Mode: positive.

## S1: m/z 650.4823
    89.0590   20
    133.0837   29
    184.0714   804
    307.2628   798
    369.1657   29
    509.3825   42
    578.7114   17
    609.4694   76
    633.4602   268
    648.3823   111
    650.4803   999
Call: No confident match or formula. Retention time: 2.4 min.

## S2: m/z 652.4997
    133.0856   18
    309.2783   700 <C20H37O2+>
    635.4717   195 <C34H67O10+ (loss of NH3)>
    652.4988   999 <precursor>
Call: Ion C34H70NO10+, likely [M+NH4]+ of C34H66O10; structure open. Estimated probability 0.99. Retention time: 2.9 min.
Chance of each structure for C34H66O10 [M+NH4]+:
  CCCCCCCCC=CCCCCCCCC(=O)OCCOCCOCCOCCOCCOCCOCCOCCO 0.46
  other 0.54

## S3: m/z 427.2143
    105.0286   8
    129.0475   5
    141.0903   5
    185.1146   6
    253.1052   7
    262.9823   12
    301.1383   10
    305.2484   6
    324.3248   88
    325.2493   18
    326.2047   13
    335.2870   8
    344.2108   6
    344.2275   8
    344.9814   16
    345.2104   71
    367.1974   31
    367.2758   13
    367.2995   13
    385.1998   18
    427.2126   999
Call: Unassigned. Retention time: 2.4 min.

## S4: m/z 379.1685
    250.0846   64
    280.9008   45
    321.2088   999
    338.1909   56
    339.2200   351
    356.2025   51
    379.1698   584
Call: Unknown. Retention time: 2.5 min.

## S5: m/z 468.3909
    57.0728   21
    89.0600   120
    111.1233   23
    133.0849   84
    177.1094   96
    257.2468   77 <C16H33O2+>
    283.1728   236 <C12H27O7+>
    327.2867   90
    367.2110   18
    450.3081   26
    451.3626   807 <C24H51O7+ (loss of NH3)>
    468.3874   999 <precursor>
Call: Ion C24H54NO7+, likely [M+NH4]+ of C24H50O7; structure open. Estimated probability 0.93. Retention time: 1.7 min.
Chance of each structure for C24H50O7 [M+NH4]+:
  Hexaethylene glycol monododecyl ether, CCCCCCCCCCCCOCCOCCOCCOCCOCCOCCO 0.45
  CCCCCCCCCCC(C)OCCOCCOCCOCCOCCOCCO (in silico) 0.04
  CCCCCCCC(CCCC)OCCOCCOCCOCCOCCOCCO 0.03
  other 0.48

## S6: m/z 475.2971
    57.0733   23
    251.0462   476 <C12H12O4P+>
    256.9616   41
    307.1079   488 <C16H20O4P+>
    317.1157   23
    363.1699   999 <C20H28O4P+>
    393.2857   30
    414.9507   57
    419.2326   693 <C24H36O4P+ (loss of C4H8)>
    431.1845   21
    432.9622   21
    475.2948   966 <precursor>
Call: Ion C28H44O4P+, likely [M+H]+ of C28H43O4P; structure open. Estimated probability 0.98. Retention time: 1.8 min.
Chance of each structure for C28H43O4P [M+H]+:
  bis(2,4-ditert-butylphenyl) hydrogen phosphate, CC(C)(C)c1ccc(OP(=O)(O)Oc2ccc(C(C)(C)C)cc2C(C)(C)C)c(C(C)(C)C)c1 0.42
  other 0.58

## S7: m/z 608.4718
    309.2775   901 <C20H37O2+>
    591.4434   244 <C32H63O9+ (loss of NH3)>
    608.4711   999 <precursor>
Call: Ion C32H66NO9+, likely [M+NH4]+ of C32H62O9; structure open. Estimated probability 1.00. Retention time: 3.0 min.
Chance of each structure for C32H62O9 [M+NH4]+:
  CCCCCCCCC=CCCCCCCCC(=O)OCCOCCOCCOCCOCCOCCOCCO (in silico) 0.16
  other 0.84

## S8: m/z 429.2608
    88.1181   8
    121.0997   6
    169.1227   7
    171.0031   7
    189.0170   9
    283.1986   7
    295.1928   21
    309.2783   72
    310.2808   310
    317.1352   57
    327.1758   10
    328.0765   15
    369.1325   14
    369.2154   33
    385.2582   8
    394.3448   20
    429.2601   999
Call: No annotation. Retention time: 2.2 min.

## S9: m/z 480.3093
    62.0602   15
    155.0097   15
    308.2935   55 <C20H38NO+>
    339.2878   695 <C21H39O3+>
    419.2549   43 <C21H40O6P+ (loss of C2H7NO)>
    462.2944   156 <C23H45NO6P+ (loss of H2O)>
    480.3055   999 <precursor>
Call: Fragments are those of a lysophosphatidylethanolamine. Mass fits LPE 18:1, C23H46NO7P, as [M+H]+. Retention time: 1.8 min.

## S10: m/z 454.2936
    62.0618   16
    216.0586   39
    239.2359   52 <C16H31O+>
    282.2780   117 <C18H36NO+>
    293.1750   120
    293.1863   23
    313.2718   694 <C19H37O3+>
    353.1943   82
    393.2411   77 <C19H38O6P+ (loss of C2H7NO)>
    413.2684   102
    436.2771   133
    454.2904   999 <precursor>
Call: Level 3: LPE 16:0 | C21H44NO7P | [M+H]+. Retention time: 1.7 min.

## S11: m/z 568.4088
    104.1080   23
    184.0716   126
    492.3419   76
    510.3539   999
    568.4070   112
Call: Unknown. Retention time: 2.1 min.

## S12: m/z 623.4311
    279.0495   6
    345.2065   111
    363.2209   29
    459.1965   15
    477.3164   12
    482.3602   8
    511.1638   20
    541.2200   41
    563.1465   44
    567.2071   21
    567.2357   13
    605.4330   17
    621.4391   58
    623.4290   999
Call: No confident match or formula. Retention time: 2.3 min.

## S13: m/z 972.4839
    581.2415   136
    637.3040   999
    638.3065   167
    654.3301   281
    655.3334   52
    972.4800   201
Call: Unknown. Retention time: 2.6 min.

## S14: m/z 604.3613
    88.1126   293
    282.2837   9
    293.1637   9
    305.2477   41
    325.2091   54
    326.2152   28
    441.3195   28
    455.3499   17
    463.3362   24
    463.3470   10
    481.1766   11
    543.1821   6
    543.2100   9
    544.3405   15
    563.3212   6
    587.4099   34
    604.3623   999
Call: Unassigned. Retention time: 1.9 min.

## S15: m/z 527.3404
    122.0711   474 <C6H8N3+>
    126.0361   49 <C6H8NS+>
    133.0850   15
    177.1117   15
    327.2043   17
    342.3112   13
    406.2784   323 <C24H40NO2S+>
    422.2701   12
    467.1983   24
    467.2243   14
    509.3086   13
    510.4083   30
    527.3417   999 <precursor>
Call: Ion C30H47N4O2S+, likely [M]+ of C30H47N4O2S; structure open. Estimated probability 0.92. Retention time: 1.9 min.
Chance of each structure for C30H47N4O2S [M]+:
  CCCCCC=CCC=CCCCCCCCC(=O)OCCc1sc[n+](Cc2cnc(C)nc2N)c1C (in silico) 0.13
  CCCCCC=CCC=CCCCCCCCC(=O)Nc1nc(C)ncc1C[n+]1csc(CCO)c1C (in silico) 0.06
  other 0.81

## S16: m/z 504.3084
    105.0687   47 <C8H9+>
    119.0846   88 <C9H11+>
    129.0537   35
    135.1168   20
    271.2411   44 <C20H31+>
    332.2931   26
    363.2891   999 <C23H39O3+>
    384.1853   43
    469.3423   21
    504.3086   632 <precursor>
Call: Level 3: LPE 20:3 | C25H46NO7P | [M+H]+. Retention time: 1.7 min.

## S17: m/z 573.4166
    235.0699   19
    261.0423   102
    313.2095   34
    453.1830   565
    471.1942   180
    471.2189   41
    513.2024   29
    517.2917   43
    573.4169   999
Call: No confident match or formula. Retention time: 2.3 min.

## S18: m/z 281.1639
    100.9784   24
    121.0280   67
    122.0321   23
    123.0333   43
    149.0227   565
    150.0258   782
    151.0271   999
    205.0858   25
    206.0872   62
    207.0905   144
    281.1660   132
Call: Unassigned. Retention time: 2.3 min.

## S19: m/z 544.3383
    86.0960   12 <C5H12N+>
    146.9805   85 <C2H5NaO4P+>
    339.2889   106 <C21H39O3+>
    361.2682   9
    485.2628   290 <C23H43NaO7P+ (loss of C3H9N)>
    542.5787   6
    544.3361   999 <precursor>
Call: Ion C26H52NNaO7P+, likely [M+Na]+ of C26H52NO7P; structure open. Estimated probability 0.98. Retention time: 1.6 min.

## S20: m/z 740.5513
    89.0607   8
    133.0846   14
    177.1107   9
    265.1670   9
    309.2778   348 <C20H37O2+>
    621.2871   13
    723.5244   121 <C38H75O12+ (loss of NH3)>
    740.5497   999 <precursor>
Call: Ion C38H78NO12+, likely [M+NH4]+ of C38H74O12; structure open. Estimated probability 0.97. Retention time: 2.9 min.
Chance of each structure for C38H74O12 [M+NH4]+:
  CCCCCCCCC=CCCCCCCCC(=O)OCCOCCOCCOCCOCCOCCOCCOCCOCCOCCO (in silico) 0.19
  other 0.81

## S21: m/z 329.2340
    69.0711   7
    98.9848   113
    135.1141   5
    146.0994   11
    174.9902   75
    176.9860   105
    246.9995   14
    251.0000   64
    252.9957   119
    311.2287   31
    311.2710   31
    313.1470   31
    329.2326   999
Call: Unassigned. Retention time: 2.5 min.

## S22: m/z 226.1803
    55.0552   89
    67.0551   142 <C5H7+>
    69.0711   47
    79.0554   175
    81.0705   305 <C6H9+>
    83.0865   39
    91.0540   90 <C7H7+>
    93.0703   142 <C7H9+>
    95.0857   182 <C7H11+>
    97.0656   81 <C6H9O+>
    105.0702   49 <C8H9+>
    107.0855   157 <C8H11+>
    111.0814   31
    117.0698   31 <C9H9+>
    121.1009   49 <C9H13+>
    123.0780   34
    131.0859   249 <C10H11+ (loss of C3H13NO2)>
    133.1010   32 <C10H13+ (loss of C3H11NO2)>
    135.0803   31
    145.1003   72 <C11H13+ (loss of C2H11NO2)>
    147.1156   126 <C11H15+ (loss of C2H9NO2)>
    149.1313   126 <C11H17+ (loss of C2H7NO2)>
    163.1484   180 <C12H19+ (loss of CH5NO2)>
    173.1312   636 <C13H17+ (loss of 2 H2O + NH3)>
    191.1433   265 <C13H19O+ (loss of H2O + NH3)>
    208.1676   170 <C13H22NO+ (loss of H2O)>
    209.1520   383 <C13H21O2+ (loss of NH3)>
    226.1788   999 <precursor>
Call: Ion formula C13H24NO2+; adduct and structure open. Estimated probability 1.00. Retention time: 3.1 min.

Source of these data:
Organism: Homo sapiens
Run details: dose: 200 uM; method: QTOF positive mode; genotype: GCKR P446L variant overexpression; medium: delipidated serum DMEM; time: 24 h; material: cells; treatment: oleic acid; strain: Huh7 Lok cell line
Project: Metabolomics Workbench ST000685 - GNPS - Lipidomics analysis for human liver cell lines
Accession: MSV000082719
